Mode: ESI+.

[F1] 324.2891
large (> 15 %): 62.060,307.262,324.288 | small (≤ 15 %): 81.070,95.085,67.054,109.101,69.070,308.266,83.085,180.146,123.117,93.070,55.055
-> Ion formula C20H38NO2+; adduct and structure open. Likely class: Organonitrogen compounds. Confidence 1.00. Elutes at 395 s.
Fragment ions: 62.060 = C2H8NO+; 67.054 = C5H7+; 69.070 = C5H9+; 81.070 = C6H9+; 95.085 = C7H11+; 109.101 = C8H13+; 307.262 = C20H35O2+ loss of NH3; 324.288 = C20H38NO2+ precursor

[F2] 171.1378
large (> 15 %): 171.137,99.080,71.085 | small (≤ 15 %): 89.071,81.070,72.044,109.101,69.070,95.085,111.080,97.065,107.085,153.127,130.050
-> Ion C10H19O2+, likely [M+H]+ of C10H18O2; structure open. Confidence 0.97. Elutes at 398 s.
Chance of each structure for C10H18O2 [M+H]+: 3-methylnonane-2,4-dione, CCCCCC(=O)C(C)C(C)=O (0.12); none of these (0.88)
Fragment ions: 69.070 = C5H9+ loss of C5H10O2; 71.085 = C5H11+ loss of C5H8O2; 81.070 = C6H9+ loss of C4H10O2; 95.085 = C7H11+ loss of C3H8O2; 97.065 = C6H9O+ loss of C4H10O; 99.080 = C6H11O+ loss of C4H8O; 107.085 = C8H11+ loss of C2H8O2; 109.101 = C8H13+ loss of C2H6O2; 111.080 = C7H11O+ loss of C3H8O; 153.127 = C10H17O+ loss of H2O; 171.137 = C10H19O2+ precursor

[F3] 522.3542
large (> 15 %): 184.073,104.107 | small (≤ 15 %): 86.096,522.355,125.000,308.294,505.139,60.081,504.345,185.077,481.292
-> Fragments are those of a lysophosphatidylcholine. Mass fits LPC 18:1, C26H52NO7P, as [M+H]+. Double-bond position and branching are not determined. Elutes at 401 s.
Fragment ions: 86.096 = C5H12N+; 104.107 = C5H14NO+; 125.000 = C2H6O4P+; 184.073 = C5H15NO4P+; 308.294 = C20H38NO+; 522.355 = C26H53NO7P+ precursor

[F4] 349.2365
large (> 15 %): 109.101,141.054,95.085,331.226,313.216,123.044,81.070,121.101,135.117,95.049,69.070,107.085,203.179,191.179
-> No confident match or formula. Elutes at 390 s.

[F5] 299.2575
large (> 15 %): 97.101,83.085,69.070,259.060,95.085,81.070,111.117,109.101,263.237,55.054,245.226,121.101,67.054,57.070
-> Ion formula C18H35O3+; adduct and structure open. Confidence 1.00. Elutes at 396 s.
Fragment ions: 55.054 = C4H7+; 57.070 = C4H9+; 67.054 = C5H7+; 69.070 = C5H9+; 81.070 = C6H9+; 83.085 = C6H11+; 95.085 = C7H11+; 97.101 = C7H13+; 109.101 = C8H13+ loss of C10H22O3; 111.117 = C8H15+ loss of C10H20O3; 121.101 = C9H13+ loss of C9H22O3; 245.226 = C18H29+ loss of 3 H2O; 263.237 = C18H31O+ loss of 2 H2O

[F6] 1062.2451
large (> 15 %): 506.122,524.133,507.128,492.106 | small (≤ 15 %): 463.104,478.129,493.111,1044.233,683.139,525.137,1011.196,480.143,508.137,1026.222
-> Not annotated. Elutes at 408 s.

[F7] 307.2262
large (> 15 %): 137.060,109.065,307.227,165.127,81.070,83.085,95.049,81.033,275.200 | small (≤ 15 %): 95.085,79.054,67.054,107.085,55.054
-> Ion formula C19H31O3+; adduct and structure open. Confidence 1.00. Elutes at 394 s.
Fragment ions: 55.054 = C4H7+; 67.054 = C5H7+; 79.054 = C6H7+; 81.033 = C5H5O+; 81.070 = C6H9+; 83.085 = C6H11+; 95.049 = C6H7O+; 95.085 = C7H11+; 107.085 = C8H11+; 109.065 = C7H9O+ loss of C12H22O2; 137.060 = C8H9O2+ loss of C11H22O; 165.127 = C11H17O+ loss of C8H14O2; 275.200 = C18H27O2+ loss of CH4O; 307.227 = C19H31O3+ precursor

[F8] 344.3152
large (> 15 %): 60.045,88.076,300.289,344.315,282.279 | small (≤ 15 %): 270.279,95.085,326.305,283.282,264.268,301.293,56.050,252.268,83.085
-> Ion C20H42NO3+, likely [M+H]+ of C20H41NO3; structure open. Confidence 0.70. Elutes at 389 s.
Chance of each structure for C20H41NO3 [M+H]+: 4-(hydroxymethyl)-2-methyl-6-tetradecyl-1,3-oxazinan-5-ol, CCCCCCCCCCCCCCC1OC(C)NC(CO)C1O (0.39); none of these (0.61)
Fragment ions: 56.050 = C3H6N+; 60.045 = C2H6NO+; 83.085 = C6H11+; 88.076 = C4H10NO+; 95.085 = C7H11+; 252.268 = C17H34N+ loss of C3H8O3; 264.268 = C18H34N+ loss of C2H8O3; 270.279 = C17H36NO+ loss of C3H6O2; 282.279 = C18H36NO+ loss of C2H6O2; 300.289 = C18H38NO2+ loss of C2H4O; 326.305 = C20H40NO2+ loss of H2O; 344.315 = C20H42NO3+ precursor

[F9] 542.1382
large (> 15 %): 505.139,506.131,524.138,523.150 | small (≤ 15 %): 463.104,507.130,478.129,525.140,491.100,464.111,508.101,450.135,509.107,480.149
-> No confident match or formula. Elutes at 394 s.

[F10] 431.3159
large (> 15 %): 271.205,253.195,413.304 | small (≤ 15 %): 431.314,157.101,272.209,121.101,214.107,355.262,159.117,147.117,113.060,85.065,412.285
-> Ion C27H43O4+, likely [M+H]+ of C27H42O4; structure open. Likely class: Steroids and steroid derivatives. Confidence 0.99. Elutes at 397 s.
Fragment ions: 85.065 = C5H9O+; 113.060 = C6H9O2+; 121.101 = C9H13+; 147.117 = C11H15+; 157.101 = C12H13+; 159.117 = C12H15+; 253.195 = C19H25+ loss of C8H18O4; 271.205 = C19H27O+ loss of C8H16O3; 355.262 = C24H35O2+ loss of C3H8O2; 413.304 = C27H41O3+ loss of H2O; 431.314 = C27H43O4+ precursor

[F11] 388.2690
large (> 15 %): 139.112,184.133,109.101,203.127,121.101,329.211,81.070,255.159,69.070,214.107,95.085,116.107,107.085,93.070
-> Ion formula C20H38NO6+; adduct and structure open. Confidence 0.98. Elutes at 388 s.
Fragment ions: 69.070 = C5H9+; 81.070 = C6H9+; 93.070 = C7H9+; 95.085 = C7H11+; 107.085 = C8H11+; 109.101 = C8H13+; 121.101 = C9H13+; 139.112 = C9H15O+; 184.133 = C10H18NO2+; 203.127 = C10H19O4+ loss of C10H19NO2; 214.107 = C10H16NO4+ loss of C10H22O2; 255.159 = C14H23O4+ loss of C6H15NO2

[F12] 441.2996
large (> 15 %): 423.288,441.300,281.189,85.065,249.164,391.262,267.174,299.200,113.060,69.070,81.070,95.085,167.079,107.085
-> Ion formula C28H41O4+; adduct and structure open. Confidence 0.94. Elutes at 399 s.
Fragment ions: 69.070 = C5H9+; 81.070 = C6H9+; 85.065 = C5H9O+; 95.085 = C7H11+; 107.085 = C8H11+; 113.060 = C6H9O2+; 249.164 = C19H21+ loss of C9H20O4; 267.174 = C19H23O+ loss of C9H18O3; 281.189 = C20H25O+ loss of C8H16O3; 299.200 = C20H27O2+ loss of C8H14O2; 391.262 = C27H35O2+ loss of CH6O2; 423.288 = C28H39O3+ loss of H2O; 441.300 = C28H41O4+ precursor

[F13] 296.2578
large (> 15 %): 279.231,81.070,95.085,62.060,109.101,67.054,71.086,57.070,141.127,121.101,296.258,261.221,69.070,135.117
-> [M+H]+ of NAE 16:2, C18H33NO2 (rule-based lipid annotation). Elutes at 388 s.
Fragment ions: 57.070 = C4H9+; 62.060 = C2H8NO+; 67.054 = C5H7+; 69.070 = C5H9+; 71.086 = C5H11+; 81.070 = C6H9+; 95.085 = C7H11+; 109.101 = C8H13+ loss of C10H21NO2; 121.101 = C9H13+ loss of C9H21NO2; 135.117 = C10H15+ loss of C8H19NO2; 141.127 = C9H17O+ loss of C9H17NO; 261.221 = C18H29O+ loss of H2O + NH3; 279.231 = C18H31O2+ loss of NH3; 296.258 = C18H34NO2+ precursor

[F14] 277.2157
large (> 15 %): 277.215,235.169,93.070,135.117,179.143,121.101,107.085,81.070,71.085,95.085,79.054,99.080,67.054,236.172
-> Ion formula C18H29O2+; adduct and structure open. Confidence 1.00. Elutes at 400 s.
Fragment ions: 67.054 = C5H7+; 71.085 = C5H11+; 79.054 = C6H7+ loss of C12H22O2; 81.070 = C6H9+ loss of C12H20O2; 93.070 = C7H9+ loss of C11H20O2; 95.085 = C7H11+ loss of C11H18O2; 99.080 = C6H11O+ loss of C12H18O; 107.085 = C8H11+ loss of C10H18O2; 121.101 = C9H13+ loss of C9H16O2; 135.117 = C10H15+ loss of C8H14O2; 179.143 = C12H19O+ loss of C6H10O; 235.169 = C15H23O2+ loss of C3H6; 277.215 = C18H29O2+ precursor

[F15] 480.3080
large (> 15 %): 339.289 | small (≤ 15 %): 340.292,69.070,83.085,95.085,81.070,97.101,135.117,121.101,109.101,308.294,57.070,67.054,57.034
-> Fragments are those of a lysophosphatidylethanolamine. Mass fits LPE 18:1, C23H46NO7P, as [M+H]+. Elutes at 387 s.
Fragment ions: 57.034 = C3H5O+; 57.070 = C4H9+; 67.054 = C5H7+; 69.070 = C5H9+; 81.070 = C6H9+; 83.085 = C6H11+; 95.085 = C7H11+; 97.101 = C7H13+; 109.101 = C8H13+; 121.101 = C9H13+; 135.117 = C10H15+; 308.294 = C20H38NO+ loss of C3H9O6P; 339.289 = C21H39O3+ loss of C2H8NO4P

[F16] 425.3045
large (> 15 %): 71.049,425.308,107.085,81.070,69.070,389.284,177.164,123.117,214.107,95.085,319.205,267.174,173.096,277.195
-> Not annotated. Elutes at 401 s.

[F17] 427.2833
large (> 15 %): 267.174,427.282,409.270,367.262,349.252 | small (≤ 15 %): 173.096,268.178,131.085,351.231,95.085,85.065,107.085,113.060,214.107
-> Ion formula C27H39O4+; adduct and structure open. Confidence 0.99. Elutes at 392 s.
Fragment ions: 85.065 = C5H9O+; 95.085 = C7H11+; 107.085 = C8H11+; 113.060 = C6H9O2+; 131.085 = C10H11+; 173.096 = C12H13O+; 267.174 = C19H23O+ loss of C8H16O3; 349.252 = C25H33O+ loss of C2H6O3; 351.231 = C24H31O2+ loss of C3H8O2; 367.262 = C25H35O2+ loss of C2H4O2; 427.282 = C27H39O4+ precursor

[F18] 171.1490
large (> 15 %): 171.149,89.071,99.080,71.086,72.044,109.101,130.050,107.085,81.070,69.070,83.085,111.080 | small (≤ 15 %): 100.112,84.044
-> Ion C9H19N2O+, likely [M+H]+ of C9H18N2O; structure open. Confidence 0.94. Elutes at 397 s.
Fragment ions: 69.070 = C5H9+ loss of C4H10N2O; 71.086 = C5H11+ loss of C4H8N2O; 72.044 = C3H6NO+ loss of C6H13N; 81.070 = C6H9+ loss of C3H10N2O; 83.085 = C6H11+ loss of C3H8N2O; 84.044 = C4H6NO+ loss of C5H13N; 89.071 = C3H9N2O+ loss of C6H10; 99.080 = C6H11O+ loss of C3H8N2; 100.112 = C6H14N+ loss of C3H5NO; 107.085 = C8H11+ loss of CH8N2O; 109.101 = C8H13+ loss of CH6N2O; 111.080 = C7H11O+ loss of C2H8N2; 171.149 = C9H19N2O+ precursor

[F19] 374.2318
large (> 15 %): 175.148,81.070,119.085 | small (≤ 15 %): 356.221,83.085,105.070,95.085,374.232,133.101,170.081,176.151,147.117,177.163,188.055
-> Level 3: C22H31NO4 | [M+H]+ | Equisetin or isomer | CC=CC1C=CC2CC(C)CCC2C1(C)C(O)=C1C(=O)C(CO)N(C)C1=O. Elutes at 413 s.
Fragment ions: 81.070 = C6H9+; 83.085 = C6H11+; 95.085 = C7H11+; 105.070 = C8H9+; 119.085 = C9H11+; 133.101 = C10H13+; 147.117 = C11H15+; 170.081 = C8H12NO3+; 175.148 = C13H19+ loss of C9H13NO4; 177.163 = C13H21+ loss of C9H11NO4; 356.221 = C22H30NO3+ loss of H2O; 374.232 = C22H32NO4+ precursor

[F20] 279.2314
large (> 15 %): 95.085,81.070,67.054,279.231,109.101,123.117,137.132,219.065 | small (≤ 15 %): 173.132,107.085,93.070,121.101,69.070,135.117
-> Ion formula C18H31O2+; adduct and structure open. Likely class: Fatty Acyls. Confidence 1.00. Elutes at 393 s.
Fragment ions: 67.054 = C5H7+; 69.070 = C5H9+; 81.070 = C6H9+ loss of C12H22O2; 93.070 = C7H9+ loss of C11H22O2; 95.085 = C7H11+ loss of C11H20O2; 107.085 = C8H11+ loss of C10H20O2; 109.101 = C8H13+ loss of C10H18O2; 121.101 = C9H13+ loss of C9H18O2; 123.117 = C9H15+ loss of C9H16O2; 135.117 = C10H15+ loss of C8H16O2; 137.132 = C10H17+ loss of C8H14O2; 279.231 = C18H31O2+ precursor

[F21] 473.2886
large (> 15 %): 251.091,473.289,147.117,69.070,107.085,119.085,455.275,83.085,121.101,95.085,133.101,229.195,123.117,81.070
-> Ion formula C28H41O6+; adduct and structure open. Confidence 0.99. Elutes at 413 s.
Fragment ions: 69.070 = C5H9+; 81.070 = C6H9+; 83.085 = C6H11+; 95.085 = C7H11+; 107.085 = C8H11+; 119.085 = C9H11+; 121.101 = C9H13+; 123.117 = C9H15+; 133.101 = C10H13+; 147.117 = C11H15+; 229.195 = C17H25+; 251.091 = C13H15O5+; 473.289 = C28H41O6+ precursor

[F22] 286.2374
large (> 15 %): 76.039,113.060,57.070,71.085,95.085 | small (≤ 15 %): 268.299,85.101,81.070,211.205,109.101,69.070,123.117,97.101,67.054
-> C16H31NO3, [M+H]+: Gly-C14:0 or an isomer (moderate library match). CCCCCCCCCCCCCC(=O)NCC(=O)O Chain, branch and double-bond positions are not determined. Elutes at 405 s.
Fragment ions: 57.070 = C4H9+; 67.054 = C5H7+; 69.070 = C5H9+; 71.085 = C5H11+; 76.039 = C2H6NO2+; 81.070 = C6H9+; 85.101 = C6H13+; 95.085 = C7H11+ loss of C9H21NO3; 97.101 = C7H13+ loss of C9H19NO3; 109.101 = C8H13+ loss of C8H19NO3; 123.117 = C9H15+ loss of C7H17NO3

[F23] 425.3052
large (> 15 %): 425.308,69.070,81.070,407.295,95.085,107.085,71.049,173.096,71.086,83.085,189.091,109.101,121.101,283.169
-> Unassigned. Elutes at 412 s.

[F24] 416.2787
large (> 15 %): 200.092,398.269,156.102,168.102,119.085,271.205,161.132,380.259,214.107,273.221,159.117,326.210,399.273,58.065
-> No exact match. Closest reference: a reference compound, CCC(C)c1c(O)c(C(=O)C2C3C(C)CC(C)CC3C=CC2C2(C)OC2C)c(O)n1C ([M+H]+ 430.2952), shifted by -14.0157 (-CH2). 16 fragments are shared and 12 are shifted. Ion C25H38NO4+, neutral C25H37NO4. The formula is firmer than the structure. Elutes at 413 s.
Fragment ions: 119.085 = C9H11+; 156.102 = C8H14NO2+; 159.117 = C12H15+; 161.132 = C12H17+; 168.102 = C9H14NO2+; 200.092 = C9H14NO4+; 214.107 = C10H16NO4+; 326.210 = C21H28NO2+ loss of C4H10O2; 380.259 = C25H34NO2+ loss of 2 H2O; 398.269 = C25H36NO3+ loss of H2O

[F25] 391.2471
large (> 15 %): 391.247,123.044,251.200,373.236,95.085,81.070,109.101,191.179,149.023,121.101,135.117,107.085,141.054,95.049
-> Ion formula C23H35O5+; adduct and structure open. Likely class: Prenol lipids. Confidence 1.00. Elutes at 395 s.
Fragment ions: 81.070 = C6H9+; 95.049 = C6H7O+; 95.085 = C7H11+; 107.085 = C8H11+; 109.101 = C8H13+; 121.101 = C9H13+; 123.044 = C7H7O2+; 135.117 = C10H15+; 141.054 = C7H9O3+; 149.023 = C8H5O3+; 191.179 = C14H23+; 251.200 = C16H27O2+ loss of C7H8O3; 373.236 = C23H33O4+ loss of H2O; 391.247 = C23H35O5+ precursor

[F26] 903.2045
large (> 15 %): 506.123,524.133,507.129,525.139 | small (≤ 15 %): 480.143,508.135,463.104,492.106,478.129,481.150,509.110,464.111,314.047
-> No confident match or formula. Elutes at 403 s.

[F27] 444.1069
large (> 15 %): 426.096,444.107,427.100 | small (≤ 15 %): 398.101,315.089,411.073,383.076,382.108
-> Best ion formula, uncertain: C25H18NO7+. Confidence 0.84. Elutes at 405 s.
Fragment ions: 398.101 = C24H16NO5+ loss of CH2O2; 426.096 = C25H16NO6+ loss of H2O; 444.107 = C25H18NO7+ precursor

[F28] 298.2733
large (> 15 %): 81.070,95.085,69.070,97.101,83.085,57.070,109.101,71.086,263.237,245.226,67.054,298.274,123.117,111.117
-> Ion formula C18H36NO2+; adduct and structure open. Confidence 1.00. Elutes at 405 s.
Fragment ions: 57.070 = C4H9+; 67.054 = C5H7+; 69.070 = C5H9+; 71.086 = C5H11+; 81.070 = C6H9+; 83.085 = C6H11+; 95.085 = C7H11+; 97.101 = C7H13+; 109.101 = C8H13+ loss of C10H23NO2; 111.117 = C8H15+ loss of C10H21NO2; 123.117 = C9H15+ loss of C9H21NO2; 245.226 = C18H29+ loss of 2 H2O + NH3; 263.237 = C18H31O+ loss of H2O + NH3; 298.274 = C18H36NO2+ precursor

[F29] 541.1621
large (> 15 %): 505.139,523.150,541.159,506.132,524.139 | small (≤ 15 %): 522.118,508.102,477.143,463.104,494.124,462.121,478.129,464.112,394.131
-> Not annotated. Elutes at 395 s.

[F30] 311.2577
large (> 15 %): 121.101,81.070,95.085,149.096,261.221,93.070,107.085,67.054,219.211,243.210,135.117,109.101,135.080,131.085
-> Ion formula C19H35O3+; adduct and structure open. Confidence 1.00. Elutes at 388 s.
Fragment ions: 67.054 = C5H7+; 81.070 = C6H9+; 93.070 = C7H9+; 95.085 = C7H11+; 107.085 = C8H11+; 109.101 = C8H13+; 121.101 = C9H13+ loss of C10H22O3; 131.085 = C10H11+ loss of C9H24O3; 135.080 = C9H11O+ loss of C10H24O2; 135.117 = C10H15+ loss of C9H20O3; 149.096 = C10H13O+ loss of C9H22O2; 219.211 = C16H27+ loss of C3H8O3; 243.210 = C18H27+ loss of CH8O3; 261.221 = C18H29O+ loss of CH6O2

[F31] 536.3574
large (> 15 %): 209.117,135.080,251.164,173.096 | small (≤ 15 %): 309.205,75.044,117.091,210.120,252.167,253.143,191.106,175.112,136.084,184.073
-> Ion C30H50NO7+, likely [M+NH4]+ of C30H46O7; structure open. Confidence 0.97. Elutes at 409 s.
Fragment ions: 75.044 = C3H7O2+; 117.091 = C6H13O2+; 135.080 = C9H11O+; 173.096 = C12H13O+; 209.117 = C12H17O3+; 251.164 = C15H23O3+; 309.205 = C18H29O4+

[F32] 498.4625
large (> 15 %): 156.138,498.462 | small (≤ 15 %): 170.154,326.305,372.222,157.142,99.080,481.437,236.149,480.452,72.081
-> Ion C29H60N3O3+, likely [M+H]+ of C29H59N3O3; structure open. Confidence 0.73. Elutes at 410 s.
Fragment ions: 156.138 = C9H18NO+; 170.154 = C10H20NO+; 326.305 = C20H40NO2+ loss of C9H20N2O; 498.462 = C29H60N3O3+ precursor

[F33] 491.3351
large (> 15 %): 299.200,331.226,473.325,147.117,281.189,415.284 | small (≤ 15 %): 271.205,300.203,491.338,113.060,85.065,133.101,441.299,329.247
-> Ion formula C29H47O6+; adduct and structure open. Confidence 0.94. Elutes at 410 s.
Fragment ions: 85.065 = C5H9O+; 113.060 = C6H9O2+; 133.101 = C10H13+; 147.117 = C11H15+; 271.205 = C19H27O+; 299.200 = C20H27O2+ loss of C9H20O4; 329.247 = C22H33O2+ loss of C7H14O4; 331.226 = C21H31O3+ loss of C8H16O3; 415.284 = C26H39O4+ loss of C3H8O2; 441.299 = C28H41O4+ loss of CH6O2; 473.325 = C29H45O5+ loss of H2O; 491.338 = C29H47O6+ precursor

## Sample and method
Species: Alternaria
Instrument: Q Exactive
This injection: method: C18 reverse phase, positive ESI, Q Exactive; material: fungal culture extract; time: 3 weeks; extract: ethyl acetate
Project: Chemical and Genetic Fungal Diversity
Accession: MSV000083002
